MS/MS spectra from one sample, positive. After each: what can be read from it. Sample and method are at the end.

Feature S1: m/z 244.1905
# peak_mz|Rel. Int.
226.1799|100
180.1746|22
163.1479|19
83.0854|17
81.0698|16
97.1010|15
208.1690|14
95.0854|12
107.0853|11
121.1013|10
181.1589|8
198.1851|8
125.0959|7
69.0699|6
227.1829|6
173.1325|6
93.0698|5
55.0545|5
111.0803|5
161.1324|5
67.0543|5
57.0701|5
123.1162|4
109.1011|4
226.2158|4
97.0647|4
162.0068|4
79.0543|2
Ion C13H26NO3+, likely [M+H]+ of C13H25NO3; structure open. Estimated probability 0.97. RT 4.7 min.
Peak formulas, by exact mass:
  55.0545 C4H7+ (C9H19NO3 lost)
  57.0701 C4H9+ (C9H17NO3 lost)
  67.0543 C5H7+ (C8H19NO3 lost)
  69.0699 C5H9+ (C8H17NO3 lost)
  81.0698 C6H9+ (C7H17NO3 lost)
  83.0854 C6H11+ (C7H15NO3 lost)
  93.0698 C7H9+ (C6H17NO3 lost)
  95.0854 C7H11+ (C6H15NO3 lost)
  97.1010 C7H13+ (C6H13NO3 lost)
  107.0853 C8H11+ (C5H15NO3 lost)
  109.1011 C8H13+ (C5H13NO3 lost)
  111.0803 C7H11O+ (C6H15NO2 lost)
  121.1013 C9H13+ (C4H13NO3 lost)
  123.1162 C9H15+ (C4H11NO3 lost)
  125.0959 C8H13O+ (C5H13NO2 lost)
  161.1324 C12H17+ (CH9NO3 lost)
  163.1479 C12H19+ (CH7NO3 lost)
  173.1325 C13H17+ (H9NO3 lost)
  180.1746 C12H22N+ (CH2O2 + H2O lost)
  181.1589 C12H21O+ (CH5NO2 lost)
  198.1851 C12H24NO+ (CH2O2 lost)
  208.1690 C13H22NO+ (2 H2O lost)
  226.1799 C13H24NO2+ (H2O lost)
Possible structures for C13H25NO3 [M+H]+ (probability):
  13-amino-13-oxotridecanoic acid, NC(=O)CCCCCCCCCCCC(=O)O (in silico), p=21%
  none of these, p=79%

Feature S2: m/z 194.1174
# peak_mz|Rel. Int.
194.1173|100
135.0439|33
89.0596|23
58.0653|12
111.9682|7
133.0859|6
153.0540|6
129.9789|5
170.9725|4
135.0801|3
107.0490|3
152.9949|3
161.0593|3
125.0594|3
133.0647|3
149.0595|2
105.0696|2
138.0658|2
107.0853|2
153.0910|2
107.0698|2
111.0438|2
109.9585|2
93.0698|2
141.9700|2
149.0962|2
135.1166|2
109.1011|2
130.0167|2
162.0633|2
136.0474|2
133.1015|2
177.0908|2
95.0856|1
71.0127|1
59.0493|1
Ion formula C11H16NO2+; adduct and structure open. Estimated probability 1.00. RT 4.7 min.
Peak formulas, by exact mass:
  58.0653 C3H8N+ (C8H8O2 lost)
  93.0698 C7H9+ (C4H7NO2 lost)
  95.0856 C7H11+ (C4H5NO2 lost)
  105.0696 C8H9+ (C3H7NO2 lost)
  107.0490 C7H7O+ (C4H9NO lost)
  107.0853 C8H11+ (C3H5NO2 lost)
  109.1011 C8H13+ (C3H3NO2 lost)
  111.0438 C6H7O2+ (C5H9N lost)
  125.0594 C7H9O2+ (C4H7N lost)
  133.0647 C9H9O+ (C2H7NO lost)
  133.1015 C10H13+ (CH3NO2 lost)
  135.0439 C8H7O2+ (C3H9N lost)
  135.0801 C9H11O+ (C2H5NO lost)
  135.1166 C10H15+ (CHNO2 lost)
  149.0595 C9H9O2+ (C2H7N lost)
  149.0962 C10H13O+ (CH3NO lost)
  153.0910 C9H13O2+ (C2H3N lost)
  177.0908 C11H13O2+ (NH3 lost)
  194.1173 C11H16NO2+ precursor
Possible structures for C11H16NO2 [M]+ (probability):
  (4-carboxyphenyl)methyl-trimethylazanium, C[N+](C)(C)Cc1ccc(C(=O)O)cc1, p=15%
  none of these, p=85%

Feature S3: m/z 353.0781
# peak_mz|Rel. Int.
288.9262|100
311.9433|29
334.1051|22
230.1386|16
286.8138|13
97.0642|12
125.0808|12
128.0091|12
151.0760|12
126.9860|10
Unassigned. RT 4.7 min.

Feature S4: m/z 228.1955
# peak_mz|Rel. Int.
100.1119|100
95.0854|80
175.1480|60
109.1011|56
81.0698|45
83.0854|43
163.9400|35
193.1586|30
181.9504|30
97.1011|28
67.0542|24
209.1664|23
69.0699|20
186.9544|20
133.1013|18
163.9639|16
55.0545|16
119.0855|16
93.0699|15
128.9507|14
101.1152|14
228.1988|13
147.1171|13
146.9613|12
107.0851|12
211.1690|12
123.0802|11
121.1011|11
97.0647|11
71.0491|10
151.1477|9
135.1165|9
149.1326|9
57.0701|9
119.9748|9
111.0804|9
Ion formula C13H26NO2+; adduct and structure open. Estimated probability 1.00. RT 4.8 min.
Peak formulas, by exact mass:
  55.0545 C4H7+ (C9H19NO2 lost)
  57.0701 C4H9+ (C9H17NO2 lost)
  67.0542 C5H7+ (C8H19NO2 lost)
  69.0699 C5H9+ (C8H17NO2 lost)
  71.0491 C4H7O+ (C9H19NO lost)
  81.0698 C6H9+ (C7H17NO2 lost)
  83.0854 C6H11+ (C7H15NO2 lost)
  93.0699 C7H9+ (C6H17NO2 lost)
  95.0854 C7H11+ (C6H15NO2 lost)
  97.0647 C6H9O+ (C7H17NO lost)
  97.1011 C7H13+ (C6H13NO2 lost)
  100.1119 C6H14N+ (C7H12O2 lost)
  107.0851 C8H11+ (C5H15NO2 lost)
  109.1011 C8H13+ (C5H13NO2 lost)
  111.0804 C7H11O+ (C6H15NO lost)
  119.0855 C9H11+ (C4H15NO2 lost)
  121.1011 C9H13+ (C4H13NO2 lost)
  123.0802 C8H11O+ (C5H15NO lost)
  133.1013 C10H13+ (C3H13NO2 lost)
  135.1165 C10H15+ (C3H11NO2 lost)
  147.1171 C11H15+ (C2H11NO2 lost)
  149.1326 C11H17+ (C2H9NO2 lost)
  151.1477 C11H19+ (C2H7NO2 lost)
  175.1480 C13H19+ (2 H2O + NH3 lost)
  193.1586 C13H21O+ (H2O + NH3 lost)
  211.1690 C13H23O2+ (NH3 lost)

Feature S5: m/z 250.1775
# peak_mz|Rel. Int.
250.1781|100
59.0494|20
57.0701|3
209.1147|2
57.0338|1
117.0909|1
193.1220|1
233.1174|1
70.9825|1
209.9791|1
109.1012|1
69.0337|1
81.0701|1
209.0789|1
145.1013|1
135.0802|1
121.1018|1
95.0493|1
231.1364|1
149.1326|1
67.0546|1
Ion formula C13H25NNaO2+; adduct and structure open. Another ion of the same compound would help confirm this. Estimated probability 0.94. RT 4.8 min.
Peak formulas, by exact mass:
  57.0338 C3H5O+ (C10H20NNaO lost)
  57.0701 C4H9+ (C9H16NNaO2 lost)
  59.0494 C3H7O+ (C10H18NNaO lost)
  109.1012 C8H13+ (C5H12NNaO2 lost)
  117.0909 C6H13O2+ (C7H12NNa lost)
  250.1781 C13H25NNaO2+ precursor

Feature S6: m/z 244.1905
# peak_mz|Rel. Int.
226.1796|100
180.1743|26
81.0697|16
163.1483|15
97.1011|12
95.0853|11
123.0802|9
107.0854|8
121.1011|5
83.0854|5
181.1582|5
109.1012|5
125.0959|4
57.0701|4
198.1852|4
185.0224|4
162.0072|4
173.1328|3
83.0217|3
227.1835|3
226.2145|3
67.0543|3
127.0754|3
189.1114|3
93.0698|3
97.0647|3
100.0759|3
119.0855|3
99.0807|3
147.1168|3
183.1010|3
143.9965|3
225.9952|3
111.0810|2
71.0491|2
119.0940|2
Ion C13H26NO3+, likely [M+H]+ of C13H25NO3; structure open. Estimated probability 0.94. RT 4.9 min.
Peak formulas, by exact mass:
  81.0697 C6H9+ (C7H17NO3 lost)
  83.0854 C6H11+ (C7H15NO3 lost)
  95.0853 C7H11+ (C6H15NO3 lost)
  97.1011 C7H13+ (C6H13NO3 lost)
  107.0854 C8H11+ (C5H15NO3 lost)
  109.1012 C8H13+ (C5H13NO3 lost)
  121.1011 C9H13+ (C4H13NO3 lost)
  123.0802 C8H11O+ (C5H15NO2 lost)
  125.0959 C8H13O+ (C5H13NO2 lost)
  163.1483 C12H19+ (CH7NO3 lost)
  180.1743 C12H22N+ (CH2O2 + H2O lost)
  181.1582 C12H21O+ (CH5NO2 lost)
  226.1796 C13H24NO2+ (H2O lost)
Possible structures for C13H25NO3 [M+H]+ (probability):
  13-amino-13-oxotridecanoic acid, NC(=O)CCCCCCCCCCCC(=O)O (in silico), p=21%
  none of these, p=79%

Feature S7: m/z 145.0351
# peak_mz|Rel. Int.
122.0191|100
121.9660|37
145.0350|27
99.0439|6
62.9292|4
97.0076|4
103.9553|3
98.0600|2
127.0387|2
Unassigned. RT 4.9 min.

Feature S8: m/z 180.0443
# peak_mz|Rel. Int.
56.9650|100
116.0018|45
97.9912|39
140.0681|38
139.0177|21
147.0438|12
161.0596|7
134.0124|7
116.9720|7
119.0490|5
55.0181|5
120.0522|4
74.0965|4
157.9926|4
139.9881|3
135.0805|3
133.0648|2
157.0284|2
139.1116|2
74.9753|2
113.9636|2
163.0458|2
No annotation. RT 4.9 min.

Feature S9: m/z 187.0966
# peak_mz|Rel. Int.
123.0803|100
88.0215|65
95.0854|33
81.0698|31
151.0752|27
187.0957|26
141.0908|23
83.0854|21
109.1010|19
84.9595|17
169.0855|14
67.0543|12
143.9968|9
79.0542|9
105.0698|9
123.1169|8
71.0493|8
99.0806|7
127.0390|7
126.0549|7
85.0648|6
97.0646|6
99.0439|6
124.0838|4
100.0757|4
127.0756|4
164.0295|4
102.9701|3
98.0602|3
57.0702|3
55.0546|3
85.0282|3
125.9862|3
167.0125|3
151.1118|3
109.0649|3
Ion C9H15O4+, likely [M+H]+ of C9H14O4; structure open. Estimated probability 0.92. RT 5.0 min.
Peak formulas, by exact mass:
  67.0543 C5H7+ (C4H8O4 lost)
  71.0493 C4H7O+ (C5H8O3 lost)
  79.0542 C6H7+ (C3H8O4 lost)
  81.0698 C6H9+ (C3H6O4 lost)
  83.0854 C6H11+ (C3H4O4 lost)
  85.0648 C5H9O+ (C4H6O3 lost)
  95.0854 C7H11+ (C2H4O4 lost)
  97.0646 C6H9O+ (C3H6O3 lost)
  99.0439 C5H7O2+ (C4H8O2 lost)
  99.0806 C6H11O+ (C3H4O3 lost)
  105.0698 C8H9+ (CH6O4 lost)
  109.1010 C8H13+ (CH2O4 lost)
  123.0803 C8H11O+ (CH2O2 + H2O lost)
  127.0390 C6H7O3+ (C3H8O lost)
  141.0908 C8H13O2+ (CH2O2 lost)
  151.0752 C9H11O2+ (2 H2O lost)
  169.0855 C9H13O3+ (H2O lost)
  187.0957 C9H15O4+ precursor

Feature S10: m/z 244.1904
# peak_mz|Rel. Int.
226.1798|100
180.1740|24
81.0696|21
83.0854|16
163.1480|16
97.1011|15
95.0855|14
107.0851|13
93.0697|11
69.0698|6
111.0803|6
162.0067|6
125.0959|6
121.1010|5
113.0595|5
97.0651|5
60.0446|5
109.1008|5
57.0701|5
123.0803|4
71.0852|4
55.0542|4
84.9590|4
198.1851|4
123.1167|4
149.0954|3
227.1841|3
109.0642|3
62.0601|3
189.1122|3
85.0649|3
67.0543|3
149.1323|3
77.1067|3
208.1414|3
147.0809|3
Ion C13H26NO3+, likely [M+H]+ of C13H25NO3; structure open. Estimated probability 0.94. RT 5.0 min.
Peak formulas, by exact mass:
  57.0701 C4H9+ (C9H17NO3 lost)
  60.0446 C2H6NO+ (C11H20O2 lost)
  69.0698 C5H9+ (C8H17NO3 lost)
  71.0852 C5H11+ (C8H15NO3 lost)
  81.0696 C6H9+ (C7H17NO3 lost)
  83.0854 C6H11+ (C7H15NO3 lost)
  93.0697 C7H9+ (C6H17NO3 lost)
  95.0855 C7H11+ (C6H15NO3 lost)
  97.0651 C6H9O+ (C7H17NO2 lost)
  97.1011 C7H13+ (C6H13NO3 lost)
  107.0851 C8H11+ (C5H15NO3 lost)
  109.1008 C8H13+ (C5H13NO3 lost)
  111.0803 C7H11O+ (C6H15NO2 lost)
  113.0595 C6H9O2+ (C7H17NO lost)
  121.1010 C9H13+ (C4H13NO3 lost)
  123.0803 C8H11O+ (C5H15NO2 lost)
  125.0959 C8H13O+ (C5H13NO2 lost)
  163.1480 C12H19+ (CH7NO3 lost)
  180.1740 C12H22N+ (CH2O2 + H2O lost)
  226.1798 C13H24NO2+ (H2O lost)
Possible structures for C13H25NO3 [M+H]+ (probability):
  13-amino-13-oxotridecanoic acid, NC(=O)CCCCCCCCCCCC(=O)O (in silico), p=21%
  none of these, p=79%

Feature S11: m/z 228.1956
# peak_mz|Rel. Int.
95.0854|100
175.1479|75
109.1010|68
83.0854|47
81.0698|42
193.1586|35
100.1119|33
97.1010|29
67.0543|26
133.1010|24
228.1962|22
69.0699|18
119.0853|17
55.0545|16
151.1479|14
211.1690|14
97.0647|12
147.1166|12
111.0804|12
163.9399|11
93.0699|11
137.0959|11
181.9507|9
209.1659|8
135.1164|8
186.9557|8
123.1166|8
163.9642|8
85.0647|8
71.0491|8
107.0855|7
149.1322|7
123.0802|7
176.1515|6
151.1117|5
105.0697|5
Ion formula C13H26NO2+; adduct and structure open. Estimated probability 1.00. RT 5.1 min.
Peak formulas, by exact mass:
  55.0545 C4H7+ (C9H19NO2 lost)
  67.0543 C5H7+ (C8H19NO2 lost)
  69.0699 C5H9+ (C8H17NO2 lost)
  71.0491 C4H7O+ (C9H19NO lost)
  81.0698 C6H9+ (C7H17NO2 lost)
  83.0854 C6H11+ (C7H15NO2 lost)
  85.0647 C5H9O+ (C8H17NO lost)
  93.0699 C7H9+ (C6H17NO2 lost)
  95.0854 C7H11+ (C6H15NO2 lost)
  97.0647 C6H9O+ (C7H17NO lost)
  97.1010 C7H13+ (C6H13NO2 lost)
  100.1119 C6H14N+ (C7H12O2 lost)
  105.0697 C8H9+ (C5H17NO2 lost)
  107.0855 C8H11+ (C5H15NO2 lost)
  109.1010 C8H13+ (C5H13NO2 lost)
  111.0804 C7H11O+ (C6H15NO lost)
  119.0853 C9H11+ (C4H15NO2 lost)
  123.0802 C8H11O+ (C5H15NO lost)
  123.1166 C9H15+ (C4H11NO2 lost)
  133.1010 C10H13+ (C3H13NO2 lost)
  135.1164 C10H15+ (C3H11NO2 lost)
  147.1166 C11H15+ (C2H11NO2 lost)
  149.1322 C11H17+ (C2H9NO2 lost)
  151.1117 C10H15O+ (C3H11NO lost)
  151.1479 C11H19+ (C2H7NO2 lost)
  175.1479 C13H19+ (2 H2O + NH3 lost)
  193.1586 C13H21O+ (H2O + NH3 lost)
  211.1690 C13H23O2+ (NH3 lost)
  228.1962 C13H26NO2+ precursor

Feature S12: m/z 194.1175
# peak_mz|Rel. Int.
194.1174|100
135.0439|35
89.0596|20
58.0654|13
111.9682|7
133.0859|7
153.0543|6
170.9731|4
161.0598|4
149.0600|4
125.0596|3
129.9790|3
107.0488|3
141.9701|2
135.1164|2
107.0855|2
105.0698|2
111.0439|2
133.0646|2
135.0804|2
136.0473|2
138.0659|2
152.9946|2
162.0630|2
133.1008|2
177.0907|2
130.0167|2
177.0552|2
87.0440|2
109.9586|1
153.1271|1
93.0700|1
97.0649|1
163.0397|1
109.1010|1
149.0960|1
Ion formula C11H16NO2+; adduct and structure open. Estimated probability 1.00. RT 5.1 min.
Peak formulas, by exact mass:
  58.0654 C3H8N+ (C8H8O2 lost)
  87.0440 C4H7O2+ (C7H9N lost)
  93.0700 C7H9+ (C4H7NO2 lost)
  97.0649 C6H9O+ (C5H7NO lost)
  105.0698 C8H9+ (C3H7NO2 lost)
  107.0488 C7H7O+ (C4H9NO lost)
  107.0855 C8H11+ (C3H5NO2 lost)
  111.0439 C6H7O2+ (C5H9N lost)
  125.0596 C7H9O2+ (C4H7N lost)
  133.0646 C9H9O+ (C2H7NO lost)
  133.1008 C10H13+ (CH3NO2 lost)
  135.0439 C8H7O2+ (C3H9N lost)
  135.0804 C9H11O+ (C2H5NO lost)
  135.1164 C10H15+ (CHNO2 lost)
  149.0600 C9H9O2+ (C2H7N lost)
  177.0907 C11H13O2+ (NH3 lost)
  194.1174 C11H16NO2+ precursor
Possible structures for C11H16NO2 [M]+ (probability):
  (4-carboxyphenyl)methyl-trimethylazanium, C[N+](C)(C)Cc1ccc(C(=O)O)cc1, p=15%
  none of these, p=85%

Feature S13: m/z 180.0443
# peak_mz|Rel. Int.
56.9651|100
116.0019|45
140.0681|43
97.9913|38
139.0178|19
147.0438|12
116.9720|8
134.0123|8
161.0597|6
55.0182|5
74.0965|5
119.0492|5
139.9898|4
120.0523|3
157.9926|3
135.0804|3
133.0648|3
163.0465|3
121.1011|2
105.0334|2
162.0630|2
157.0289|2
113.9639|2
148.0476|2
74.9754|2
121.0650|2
Unassigned. RT 5.1 min.

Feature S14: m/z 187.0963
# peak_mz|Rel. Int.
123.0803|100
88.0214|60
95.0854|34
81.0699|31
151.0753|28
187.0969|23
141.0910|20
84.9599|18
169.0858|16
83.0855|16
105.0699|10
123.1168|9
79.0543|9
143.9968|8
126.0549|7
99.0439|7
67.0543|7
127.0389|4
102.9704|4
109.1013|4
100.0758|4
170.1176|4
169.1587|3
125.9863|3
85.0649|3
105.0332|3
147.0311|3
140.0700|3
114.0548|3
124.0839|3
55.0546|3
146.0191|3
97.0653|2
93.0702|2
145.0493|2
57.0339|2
Ion C9H15O4+, likely [M+H]+ of C9H14O4; structure open. Estimated probability 0.91. RT 5.2 min.
Peak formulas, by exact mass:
  67.0543 C5H7+ (C4H8O4 lost)
  79.0543 C6H7+ (C3H8O4 lost)
  81.0699 C6H9+ (C3H6O4 lost)
  83.0855 C6H11+ (C3H4O4 lost)
  95.0854 C7H11+ (C2H4O4 lost)
  99.0439 C5H7O2+ (C4H8O2 lost)
  105.0699 C8H9+ (CH6O4 lost)
  123.0803 C8H11O+ (CH2O2 + H2O lost)
  127.0389 C6H7O3+ (C3H8O lost)
  141.0910 C8H13O2+ (CH2O2 lost)
  151.0753 C9H11O2+ (2 H2O lost)
  169.0858 C9H13O3+ (H2O lost)
  187.0969 C9H15O4+ precursor

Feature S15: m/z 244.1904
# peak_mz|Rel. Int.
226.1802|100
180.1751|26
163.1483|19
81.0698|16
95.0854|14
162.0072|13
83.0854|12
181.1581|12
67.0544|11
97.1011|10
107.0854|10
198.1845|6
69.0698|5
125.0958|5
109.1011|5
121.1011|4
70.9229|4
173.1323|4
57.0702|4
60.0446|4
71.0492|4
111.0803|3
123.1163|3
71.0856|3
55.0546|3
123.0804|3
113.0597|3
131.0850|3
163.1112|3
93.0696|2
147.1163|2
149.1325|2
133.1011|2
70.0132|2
Ion C13H26NO3+, likely [M+H]+ of C13H25NO3; structure open. Class: Fatty Acyls. Estimated probability 0.96. RT 5.2 min.
Peak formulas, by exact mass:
  67.0544 C5H7+ (C8H19NO3 lost)
  69.0698 C5H9+ (C8H17NO3 lost)
  81.0698 C6H9+ (C7H17NO3 lost)
  83.0854 C6H11+ (C7H15NO3 lost)
  95.0854 C7H11+ (C6H15NO3 lost)
  97.1011 C7H13+ (C6H13NO3 lost)
  107.0854 C8H11+ (C5H15NO3 lost)
  109.1011 C8H13+ (C5H13NO3 lost)
  121.1011 C9H13+ (C4H13NO3 lost)
  125.0958 C8H13O+ (C5H13NO2 lost)
  163.1483 C12H19+ (CH7NO3 lost)
  180.1751 C12H22N+ (CH2O2 + H2O lost)
  181.1581 C12H21O+ (CH5NO2 lost)
  198.1845 C12H24NO+ (CH2O2 lost)
  226.1802 C13H24NO2+ (H2O lost)
Possible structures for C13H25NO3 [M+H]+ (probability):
  13-amino-13-oxotridecanoic acid, NC(=O)CCCCCCCCCCCC(=O)O (in silico), p=21%
  none of these, p=79%

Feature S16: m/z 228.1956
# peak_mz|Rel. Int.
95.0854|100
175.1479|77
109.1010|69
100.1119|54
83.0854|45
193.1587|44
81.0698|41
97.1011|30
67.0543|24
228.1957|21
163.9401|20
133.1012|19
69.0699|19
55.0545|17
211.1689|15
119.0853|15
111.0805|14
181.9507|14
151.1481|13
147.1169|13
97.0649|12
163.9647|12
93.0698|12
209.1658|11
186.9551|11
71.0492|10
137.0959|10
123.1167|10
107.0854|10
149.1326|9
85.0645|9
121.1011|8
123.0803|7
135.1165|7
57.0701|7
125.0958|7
Ion formula C13H26NO2+; adduct and structure open. Estimated probability 1.00. RT 5.3 min.
Peak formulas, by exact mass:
  55.0545 C4H7+ (C9H19NO2 lost)
  57.0701 C4H9+ (C9H17NO2 lost)
  67.0543 C5H7+ (C8H19NO2 lost)
  69.0699 C5H9+ (C8H17NO2 lost)
  71.0492 C4H7O+ (C9H19NO lost)
  81.0698 C6H9+ (C7H17NO2 lost)
  83.0854 C6H11+ (C7H15NO2 lost)
  85.0645 C5H9O+ (C8H17NO lost)
  93.0698 C7H9+ (C6H17NO2 lost)
  95.0854 C7H11+ (C6H15NO2 lost)
  97.0649 C6H9O+ (C7H17NO lost)
  97.1011 C7H13+ (C6H13NO2 lost)
  100.1119 C6H14N+ (C7H12O2 lost)
  107.0854 C8H11+ (C5H15NO2 lost)
  109.1010 C8H13+ (C5H13NO2 lost)
  111.0805 C7H11O+ (C6H15NO lost)
  119.0853 C9H11+ (C4H15NO2 lost)
  121.1011 C9H13+ (C4H13NO2 lost)
  123.0803 C8H11O+ (C5H15NO lost)
  123.1167 C9H15+ (C4H11NO2 lost)
  125.0958 C8H13O+ (C5H13NO lost)
  133.1012 C10H13+ (C3H13NO2 lost)
  135.1165 C10H15+ (C3H11NO2 lost)
  147.1169 C11H15+ (C2H11NO2 lost)
  149.1326 C11H17+ (C2H9NO2 lost)
  151.1481 C11H19+ (C2H7NO2 lost)
  175.1479 C13H19+ (2 H2O + NH3 lost)
  193.1587 C13H21O+ (H2O + NH3 lost)
  211.1689 C13H23O2+ (NH3 lost)
  228.1957 C13H26NO2+ precursor

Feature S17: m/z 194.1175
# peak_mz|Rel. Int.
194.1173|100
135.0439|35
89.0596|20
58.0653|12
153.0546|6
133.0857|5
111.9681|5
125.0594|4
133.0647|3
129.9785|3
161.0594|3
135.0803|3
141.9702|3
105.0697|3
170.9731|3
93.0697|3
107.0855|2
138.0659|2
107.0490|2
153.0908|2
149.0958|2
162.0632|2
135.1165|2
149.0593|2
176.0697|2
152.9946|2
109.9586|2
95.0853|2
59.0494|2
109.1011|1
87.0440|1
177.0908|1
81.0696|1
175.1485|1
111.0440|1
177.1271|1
Ion formula C11H16NO2+; adduct and structure open. Estimated probability 1.00. RT 5.3 min.
Peak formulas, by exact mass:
  58.0653 C3H8N+ (C8H8O2 lost)
  59.0494 C3H7O+ (C8H9NO lost)
  93.0697 C7H9+ (C4H7NO2 lost)
  95.0853 C7H11+ (C4H5NO2 lost)
  105.0697 C8H9+ (C3H7NO2 lost)
  107.0490 C7H7O+ (C4H9NO lost)
  107.0855 C8H11+ (C3H5NO2 lost)
  125.0594 C7H9O2+ (C4H7N lost)
  133.0647 C9H9O+ (C2H7NO lost)
  135.0439 C8H7O2+ (C3H9N lost)
  135.0803 C9H11O+ (C2H5NO lost)
  135.1165 C10H15+ (CHNO2 lost)
  149.0593 C9H9O2+ (C2H7N lost)
  149.0958 C10H13O+ (CH3NO lost)
  153.0908 C9H13O2+ (C2H3N lost)
  194.1173 C11H16NO2+ precursor
Possible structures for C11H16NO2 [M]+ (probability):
  (4-carboxyphenyl)methyl-trimethylazanium, C[N+](C)(C)Cc1ccc(C(=O)O)cc1, p=15%
  none of these, p=85%

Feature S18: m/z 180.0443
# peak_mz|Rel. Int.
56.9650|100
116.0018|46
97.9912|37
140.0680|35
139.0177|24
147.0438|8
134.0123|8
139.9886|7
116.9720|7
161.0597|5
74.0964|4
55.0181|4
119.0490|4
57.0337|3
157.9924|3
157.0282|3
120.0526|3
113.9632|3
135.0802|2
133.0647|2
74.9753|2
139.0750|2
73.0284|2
No annotation. RT 5.3 min.

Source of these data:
Acquired on: Q Exactive
Run type: blank
Method: C18 positive ESI Q Exactive Plus
Title: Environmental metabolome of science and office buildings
